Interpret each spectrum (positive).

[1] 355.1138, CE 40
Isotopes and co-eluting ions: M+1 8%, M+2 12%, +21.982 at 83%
53.0390 3
55.0182 4 C3H3O+
69.0341 15 C4H5O+
70.0658 6 C4H8N+
71.0498 9 C4H7O+
81.0340 22 C5H5O+
99.0444 8 C5H7O2+
117.0539 4
137.0599 5 C8H9O2+
152.0695 4
157.0381 3
164.1061 3
170.0799 3
175.0496 3
177.0667 5 C9H9N2O2+
181.0482 3
192.0383 4
201.0540 6
203.0450 14 C10H7N2O3+
205.0597 4
221.0556 100 C10H9N2O4+
222.0573 4
223.0121 3
307.1647 7
319.0890 3
337.1027 63 C15H17N2O7+ (H2O lost)
337.1733 3
338.1014 4
Ion C15H19N2O8+, likely [M+H]+ of C15H18N2O8; structure open. (p = 0.94). Retention 308 s.

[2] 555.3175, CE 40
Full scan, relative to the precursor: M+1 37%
70.0658 3 C4H8N+
72.0814 2 C4H10N+
84.0814 14 C5H10N+
98.0970 4 C6H12N+
112.1123 34 C7H14N+
117.0338 6 C8H5O+
129.1387 27 C7H17N2+
135.0440 3 C8H7O2+
145.0284 25 C9H5O2+
149.0594 2 C9H9O2+
151.0756 5 C9H11O2+
155.1179 10 C8H15N2O+
163.0390 24 C9H7O3+
163.0750 7 C10H11O2+
177.0547 36 C10H9O3+
191.0703 45 C11H11O3+
215.0244 7
220.0967 4 C12H14NO3+
229.2032 2 C11H25N4O+
234.1129 11 C13H16NO3+
247.1443 2 C14H19N2O2+
248.1280 15 C14H18NO3+
305.1856 3 C17H25N2O3+
319.2021 6 C18H27N2O3+
376.2189 3
391.2323 3
393.2852 2
555.3178 100 precursor
Ion C30H43N4O6+, likely [M+H]+ of C30H42N4O6; structure open. (p = 0.98). Retention 304 s.

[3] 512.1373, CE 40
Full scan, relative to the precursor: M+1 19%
56.9018 2
56.9054 2
69.0340 1
70.0656 1 C4H8N+
81.0339 1
106.0286 1 C6H4NO+
124.0395 3 C6H6NO2+
152.0705 1 C8H10NO2+
167.0710 1
170.0212 2 C8H5NNaO2+
177.0554 1
185.0422 1 C6H10NaO5+
188.0321 1 C8H7NNaO3+
203.0529 2 C6H12NaO6+
216.1184 3
250.0709 1 C12H12NO5+
259.0796 2 C9H16NaO7+
268.0812 2
300.9511 1
305.0838 1
347.0946 16 C12H20NaO10+
350.0854 2 C14H17NNaO8+
365.1050 4 C12H22NaO11+
512.1372 100 precursor
Ion C20H27NNaO13+, likely [M+Na]+ of C20H27NO13; structure open. (p = 0.99). Retention 309 s.

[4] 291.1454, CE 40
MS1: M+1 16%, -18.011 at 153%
60.0563 3
69.0453 2
110.0715 10 C5H8N3+
119.0493 11 C8H7O+
126.0901 4
127.0978 36 C5H11N4+
139.0388 3
147.0439 81 C9H7O2+
148.0475 3
203.9971 5
213.1022 19 C13H13N2O+ (CH6N2O2 lost)
222.0076 4
255.1240 26 C14H15N4O+ (2 H2O lost)
273.1343 100 C14H17N4O2+ (H2O lost)
274.1379 7
277.0779 3
Tentative composition C14H19N4O3+. (p = 0.74). Retention 306 s.

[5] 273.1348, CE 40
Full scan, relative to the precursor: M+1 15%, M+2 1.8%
69.0454 3
91.0547 3 C7H7+
110.0715 13 C5H8N3+
119.0493 17 C8H7O+
126.0901 7
127.0979 50 C5H11N4+
147.0439 88 C9H7O2+
148.0474 3
213.1023 27 C13H13N2O+ (CH4N2O lost)
214.0839 2
255.1240 36
256.1316 2
273.1349 100 precursor
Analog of Coumaroyl agmatine (NC(N)=NCCCCNC(=O)C=Cc1ccc(O)cc1); mass difference -4.0313, -H4. Ion C14H17N4O2+, neutral C14H16N4O2. Treat the relationship as a lead only. Co-elutes with scan 4, which gives this ion as a fragment: possibly formed in the source. Retention 306 s.

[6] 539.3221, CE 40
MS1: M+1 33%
58.0658 2
59.9221 2
59.9261 2
72.0812 1
84.0813 9 C5H10N+
91.0545 2
98.0969 4 C6H12N+
100.0761 2
112.1124 30 C7H14N+
119.0494 9 C8H7O+
129.1388 22 C7H17N2+
147.0441 53 C9H7O2+
148.0525 3
151.0753 7 C9H11O2+
155.1180 8 C8H15N2O+
163.0755 11 C10H11O2+
191.0704 59 C11H11O3+
204.1022 8 C12H14NO2+
229.2025 2
247.1438 5
248.1283 21 C14H18NO3+
275.1756 3 C16H23N2O2+
300.9631 2
319.2021 9 C18H27N2O3+
360.2267 4
375.2369 4
393.2863 3 C21H37N4O3+
539.3228 100 precursor
Ion C30H43N4O5+, likely [M+H]+ of C30H42N4O5; structure open. (p = 0.95). Retention 309 s.
Ranked candidates for C30H42N4O5 [M+H]+: COc1ccc(C=CC(=O)N2CCCCNCCCNC(c3ccc(O)cc3)CC(=O)NCCC2)cc1OC (in silico): 0.13; none of these: 0.87

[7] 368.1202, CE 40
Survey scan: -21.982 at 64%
73.0291 2
99.0445 3
117.0547 5 C5H9O3+
136.0618 16
148.0615 5
162.0775 27
175.0388 2
178.0502 2
188.0567 15 C8H6N5O+
192.0517 14
206.0453 4 C10H8NO4+
206.0678 7 C8H8N5O2+
207.0652 6 C11H11O4+
234.0624 10
252.0728 100 C9H10N5O4+
253.0749 5
368.1162 19
Ion C14H18N5O7+, likely [M+H]+ of C14H17N5O7; structure open. Class: Purine nucleosides. (p = 0.98). Retention 304 s.
Ranked candidates for C14H17N5O7 [M+H]+: O=C(O)CC(Nc1ncnc2c1ncn2C1CC(O)C(CO)O1)C(=O)O (in silico): 0.21; none of these: 0.79

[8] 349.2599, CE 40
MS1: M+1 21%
58.0657 3 C3H8N+
70.0655 5 C4H8N+
72.0815 7 C4H10N+
84.0449 2
84.0813 17 C5H10N+
85.0287 3 C4H5O2+
91.0546 2
98.9756 3
106.0285 3
112.1124 52 C7H14N+
113.1158 2
119.0493 8 C8H7O+
129.1387 30 C7H17N2+
130.0650 4 C9H8N+
144.0807 4 C10H10N+
146.0600 5 C9H8NO+
147.0440 69 C9H7O2+
156.0811 5 C11H10N+
177.0552 4
188.0714 4 C11H10NO2+
204.1022 22 C12H14NO2+
229.0969 4
275.1743 11
276.1221 2
300.9513 2
331.1291 3
332.1138 4
349.2598 100 precursor
Ion C19H33N4O2+, likely [M+H]+ of C19H32N4O2; structure open. (p = 0.95). Retention 309 s.
Ranked candidates for C19H32N4O2 [M+H]+: NCCCNCCCCNCCCNC(=O)C=Cc1ccc(O)cc1 (in silico): 0.19; NCCCNCCCCNCCCNC(=O)C=Cc1cccc(O)c1: 0.13; none of these: 0.68

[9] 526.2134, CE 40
84.0814 7
85.0291 6 C4H5O2+
98.0967 3
112.1124 25
113.1158 7
119.0494 8 C8H7O+
125.0600 11 C7H9O2+
129.1388 20
130.1425 5
145.0285 10 C9H5O2+
146.0320 4
147.0441 49 C9H7O2+
148.0474 19
153.0546 31 C8H9O3+
154.0627 9
155.1180 7
170.0578 7
177.0549 20 C10H9O3+
178.0581 11
185.0810 100 C9H13O4+
203.0525 5
204.1027 6 C12H14NO2+
205.1053 4
234.1116 11
235.1161 11
305.1862 4
306.1891 6
365.1052 27
Composition C21H36NO14+; not identified further. (p = 0.99). Retention 309 s.

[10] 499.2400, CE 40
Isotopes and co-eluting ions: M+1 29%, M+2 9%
70.0657 3
72.0815 5 C4H10N+
85.0289 3
91.0546 5 C7H7+
97.0286 3
114.1029 10 C5H12N3+
119.0494 9 C8H7O+
127.0978 2
131.1289 3
145.0285 8 C9H5O2+
147.0441 16 C9H7O2+
160.0158 3
175.0391 45 C10H7O3+
177.0549 7 C10H9O3+
179.0711 5 C10H11O3+
192.0415 4 C8H6N3O3+
207.0654 82 C11H11O4+
208.0700 2
213.7946 8
213.8279 2
277.1567 3
278.1390 3
300.9645 3
320.1592 4
337.1866 6 C15H29O8+
467.1507 3
481.0928 3
499.2384 100 precursor
Ion C22H35N4O9+, likely [M+H]+ of C22H34N4O9; structure open. (p = 0.95). Retention 308 s.

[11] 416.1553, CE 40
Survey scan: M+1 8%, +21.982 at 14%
69.0341 12 C4H5O+
70.0660 7 C4H8N+
81.0342 15 C5H5O+
85.0289 45 C4H5O2+
97.0287 15 C5H5O2+
99.0444 31 C5H7O2+
103.0394 38 C4H7O3+
106.0655 10 C7H8N+
109.0286 20 C6H5O2+
110.0603 100 C6H8NO+
122.0601 7 C7H8NO+
124.0393 6 C6H6NO2+
127.0391 63 C6H7O3+
134.0605 18 C8H8NO+
145.0495 32 C6H9O4+
146.0606 8 C9H8NO+
152.0705 19 C8H10NO2+
172.0760 16 C11H10NO+
176.0713 9 C10H10NO2+
181.0503 6 C9H9O4+
200.0710 43 C12H10NO2+
213.8021 49
218.0814 12 C12H12NO3+
271.0808 8
300.9806 8
380.1337 9 C18H22NO8+ (2 H2O lost)
398.1448 23 C18H24NO9+ (H2O lost)
416.1546 53 precursor
Composition C18H26NO10+; not identified further. Class: Saccharolipids. (p = 1.00). Retention 308 s.

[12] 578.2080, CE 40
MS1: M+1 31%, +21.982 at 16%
57.0345 11 C3H5O+
69.0342 18 C4H5O+
81.0342 23 C5H5O+
85.0289 79 C4H5O2+
97.0285 33 C5H5O2+
99.0445 35 C5H7O2+
103.0394 53 C4H7O3+
109.0288 25 C6H5O2+
110.0604 71 C6H8NO+
122.0594 14
127.0391 100 C6H7O3+
134.0603 26 C8H8NO+
140.0690 9
145.0499 58 C6H9O4+
152.0709 34 C8H10NO2+
163.0613 13 C6H11O5+
172.0763 25 C11H10NO+
176.0710 13 C10H10NO2+
187.0615 12 C8H11O5+
200.0704 58 C12H10NO2+
218.0822 18 C12H12NO3+
271.0825 14 C12H15O7+
289.0932 10 C12H17O8+
300.9619 35
380.1330 21 C15H24O11+•
398.1443 35 C18H24NO9+
416.1528 39
578.2115 22 precursor
Composition C24H36NO15+; not identified further. Class: Saccharolipids. (p = 0.99). Retention 304 s.

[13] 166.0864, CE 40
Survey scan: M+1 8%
84.9602 2
103.0546 6 C8H7+ (CH5NO2 lost)
120.0807 100 C8H10N+ (CH2O2 lost)
121.0844 3
131.0492 3
166.0861 5 precursor
Composition C9H12NO2+; not identified further. Class: Carboxylic acids and derivatives. May be an in-source fragment. (p = 1.00). Retention 306 s.

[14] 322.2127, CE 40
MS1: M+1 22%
70.0658 4
72.0814 8 C4H10N+
86.0963 2
112.1124 6 C7H14N+
117.0338 8 C8H5O+
129.1385 3
130.0974 3
131.1287 3
145.0285 51 C9H5O2+
146.0322 3
146.1654 5 C7H20N3+
149.0595 5 C9H9O2+
177.0548 100 C10H9O3+
178.0580 5
218.8672 3
234.1128 5 C13H16NO3+ (C4H12N2 lost)
248.1277 7
258.1339 5
276.1438 3
294.0493 3
300.9693 3
304.1397 6
305.1872 5 C17H25N2O3+ (NH3 lost)
322.2132 94 precursor
Ion C17H28N3O3+, likely [M+H]+ of C17H27N3O3; structure open. Class: Phenols. (p = 0.98). Retention 303 s.
Ranked candidates for C17H27N3O3 [M+H]+: COc1cc(C=CC(=O)NCCCCNCCCN)ccc1O: 0.30; COc1cc(C=CC(=O)NCCCNCCCCN)ccc1O (in silico): 0.07; none of these: 0.63

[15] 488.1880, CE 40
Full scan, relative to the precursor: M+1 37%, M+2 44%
69.0342 7 C4H5O+
70.0657 5 C4H8N+
73.0640 4
81.0340 3 C5H5O+
85.0291 8 C4H5O2+
86.0605 27 C4H8NO+
87.0446 21 C4H7O2+
97.0291 4 C5H5O2+
104.0709 3 C4H10NO2+
108.0447 4 C6H6NO+
109.0286 4 C6H5O2+
111.0556 8 C5H7N2O+
127.0391 5 C6H7O3+
128.0820 12 C5H10N3O+
134.0600 4 C8H8NO+
136.0399 3 C7H6NO2+
137.0599 4 C8H9O2+
146.0925 24 C5H12N3O2+
162.0563 6 C9H8NO2+
181.0514 3
188.1043 4 C7H14N3O3+
204.0649 8
213.8533 12
213.8939 6
272.1249 3 C11H18N3O5+
290.1344 29 C11H20N3O6+
300.9646 6
488.1885 100 precursor
Ion C20H30N3O11+, likely [M+H]+ of C20H29N3O11; structure open. (p = 0.94). Retention 302 s.
Ranked candidates for C20H29N3O11 [M+H]+: COc1cc(C(=O)O)cc(OC)c1OC1OC(COC(=O)CCCN=C(N)N)C(O)C(O)C1O (in silico): 0.21; none of these: 0.79

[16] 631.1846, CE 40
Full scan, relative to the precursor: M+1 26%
162.0292 1 C7H7NaO3+•
185.0430 2 C6H10NaO5+
201.0377 1 C6H10NaO6+
203.0550 1 C8H11O6+
215.1709 2
215.1970 6
267.0844 1 C11H16NaO6+
283.0794 1 C11H16NaO7+
285.0951 2 C11H18NaO7+
300.9632 2
301.0896 1 C11H18NaO8+
313.0890 2 C12H18NaO8+
325.0889 2
329.0850 4 C12H18NaO9+
331.1004 1 C12H20NaO9+
345.0803 1 C12H18NaO10+
347.0964 3 C12H20NaO10+
389.1038 1
413.1408 1
429.1366 4 C17H26NaO11+
431.1220 1
469.1309 1
475.1438 2 C18H28NaO13+
487.1403 4
491.1385 1 C18H28NaO14+
569.1835 7 C24H34NaO14+ (CH2O3 lost)
571.1635 3 C23H32NaO15+ (C2H4O2 lost)
631.1844 100 precursor
Ion C25H36NaO17+, likely [M+Na]+ of C25H36O17; structure open. (p = 0.95). Retention 305 s.

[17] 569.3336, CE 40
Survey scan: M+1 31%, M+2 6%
58.0659 2
72.0810 2
84.0814 8 C5H10N+
89.0390 2
98.0969 5 C6H12N+
100.0757 2
112.1123 27 C7H14N+
113.0706 1
117.0338 10 C8H5O+
129.1387 21 C7H17N2+
145.0284 41 C9H5O2+
148.0521 2
149.0598 5 C9H9O2+
151.0755 7 C9H11O2+
155.1179 8 C8H15N2O+
163.0753 8 C10H11O2+
177.0547 62 C10H9O3+
191.0703 57 C11H11O3+
229.2019 2
234.1124 8 C13H16NO3+
247.1441 6 C14H19N2O2+
248.1280 23 C14H18NO3+
305.1848 3
319.2012 9 C18H27N2O3+
390.2375 5
393.2852 4
405.2501 4 C21H33N4O4+
569.3329 100 precursor
Ion C31H45N4O6+, likely [M+H]+ of C31H44N4O6; structure open. Class: Cinnamic acids and derivatives. (p = 0.93). Retention 308 s.
Ranked candidates for C31H44N4O6 [M+H]+: COc1cc(C=CC(=O)N(CCCN)CCCCNCCCNC(=O)C=Cc2ccc(OC)c(OC)c2)ccc1O (in silico): 0.06; COc1cc(C=CC(=O)N(CCCN)CCCCN(CCCN)C(=O)C=Cc2ccc(OC)c(OC)c2)ccc1O (in silico): 0.05; none of these: 0.89

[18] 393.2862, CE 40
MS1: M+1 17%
58.0658 7 C3H8N+
70.0658 5 C4H8N+
72.0814 6 C4H10N+
84.0446 3
84.0813 27 C5H10N+
98.0971 7 C6H12N+
100.0760 8 C5H10NO+
112.1123 80 C7H14N+
113.0709 4
113.1154 3
116.0710 4 C5H10NO2+
129.1387 67 C7H17N2+
136.0755 6 C8H10NO+
144.0119 5
148.0519 3
151.0756 5 C9H11O2+
155.1180 19 C8H15N2O+
163.0753 14 C10H11O2+
169.1337 7 C9H17N2O+
191.0703 96 C11H11O3+
192.0744 5
214.1922 3
218.0485 3
248.1281 40 C14H18NO3+
300.9594 3
319.2015 37 C18H27N2O3+ (C3H10N2 lost)
320.2045 4
393.2855 100 precursor
Ion C21H37N4O3+, likely [M+H]+ of C21H36N4O3; structure open. (p = 0.94). Retention 307 s.
Ranked candidates for C21H36N4O3 [M+H]+: COc1ccc(C=CC(=O)NCCCNCCCCNCCCN)cc1OC (in silico): 0.15; none of these: 0.85

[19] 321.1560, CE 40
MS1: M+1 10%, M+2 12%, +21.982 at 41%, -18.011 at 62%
60.0563 5
69.0342 5 C4H5O+
70.0658 12 C4H8N+
72.0814 6 C4H10N+
81.0340 9 C5H5O+
84.0813 4 C5H10N+
86.0969 12 C5H12N+
98.0969 5 C6H12N+
110.0715 8 C5H8N3+
111.0441 5 C6H7O2+
117.0336 12 C8H5O+
127.0390 4 C6H7O3+
127.0979 71 C5H11N4+
145.0284 52 C9H5O2+
147.0443 7 C9H7O2+
149.0603 6 C9H9O2+
152.0711 5 C8H10NO2+
177.0547 100 C10H9O3+
240.1238 9 C12H18NO4+ (C3H3N3 lost)
243.1126 6 C14H15N2O2+ (CH6N2O2 lost)
258.1338 31 C10H18N4O4+•
276.1439 19
285.1346 10 C15H17N4O2+ (2 H2O lost)
286.1284 16
293.0496 5
294.0464 5
303.1452 96 C15H19N4O3+ (H2O lost)
304.1396 41
Tentative composition C15H21N4O4+. This ion alone may not settle the call. (p = 0.76). Retention 305 s.

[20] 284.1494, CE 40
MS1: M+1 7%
132.0446 6 C8H6NO+
151.0619 6
181.0497 47 C9H9O4+
225.0759 100 C11H13O5+ (C3H9N lost)
226.0799 4
257.1020 3
284.1494 20 precursor
Ion C14H22NO5+, likely [M]+ of C14H22NO5; structure open. (p = 0.96). Retention 303 s.
Ranked candidates for C14H22NO5 [M]+: COc1cc(C(=O)OCC[N+](C)(C)C)cc(OC)c1O (in silico): 0.15; none of these: 0.85

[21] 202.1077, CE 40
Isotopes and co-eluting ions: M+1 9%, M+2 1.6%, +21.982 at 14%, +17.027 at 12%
55.0186 3 C3H3O+
57.0707 5 C4H9+
67.0549 4 C5H7+
69.0706 4 C5H9+
70.0294 7 C3H4NO+
72.0450 7 C3H6NO+
73.0291 8 C3H5O2+
85.0653 4 C5H9O+
86.0970 3 C5H12N+
87.0811 2 C5H11O+
90.0553 2 C3H8NO2+
95.0496 8 C6H7O+
96.0811 3 C6H10N+
98.0241 24 C4H4NO2+
100.0398 6 C4H6NO2+
103.0760 2 C5H11O2+ (C4H5NO2 lost)
113.0601 5 C6H9O2+ (C3H7NO2 lost)
116.0345 16 C4H6NO3+ (C5H10O lost)
124.0759 21 C7H10NO+ (C2H6O3 lost)
142.0864 22 C7H12NO2+ (C2H4O2 lost)
156.0445 3
156.1020 3 C8H14NO2+ (CH2O2 lost)
160.0969 8 C7H14NO3+ (C2H2O lost)
166.0863 3 C9H12NO2+ (2 H2O lost)
174.0552 7
174.1126 3 C8H16NO3+ (CO lost)
184.0970 27 C9H14NO3+ (H2O lost)
202.1074 100 precursor
Composition C9H16NO4+; not identified further. Class: Organooxygen compounds. (p = 1.00). Retention 303 s.

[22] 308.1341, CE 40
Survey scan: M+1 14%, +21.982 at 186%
55.0550 5 C4H7+
69.0340 3
70.0658 11 C4H8N+
76.0223 8
82.0656 7 C5H8N+
84.0447 3
84.0814 6 C5H10N+
85.0290 8 C4H5O2+
97.0286 3
100.0761 27 C5H10NO+
110.0604 14 C6H8NO+
116.0161 3
127.0975 3
128.0708 24 C6H10NO2+
130.0863 3
145.0284 4
146.0812 100 C6H12NO3+
147.0841 2
162.0215 4
163.0391 17 C9H7O3+
164.0424 4
177.0547 3
179.0490 5
233.0595 2
290.1331 9
300.9522 2
Ion C12H22NO8+, likely [M+H]+ of C12H21NO8; structure open. (p = 0.93). Retention 301 s.

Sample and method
Organism: Triticum aestivum
Mass spectrometer: Thermo Q Exactive HF-X Orbitrap
Extract: 80% methanol
Material: grain
Method: positive polarity, C18
Strain: Zhoumai 22
Run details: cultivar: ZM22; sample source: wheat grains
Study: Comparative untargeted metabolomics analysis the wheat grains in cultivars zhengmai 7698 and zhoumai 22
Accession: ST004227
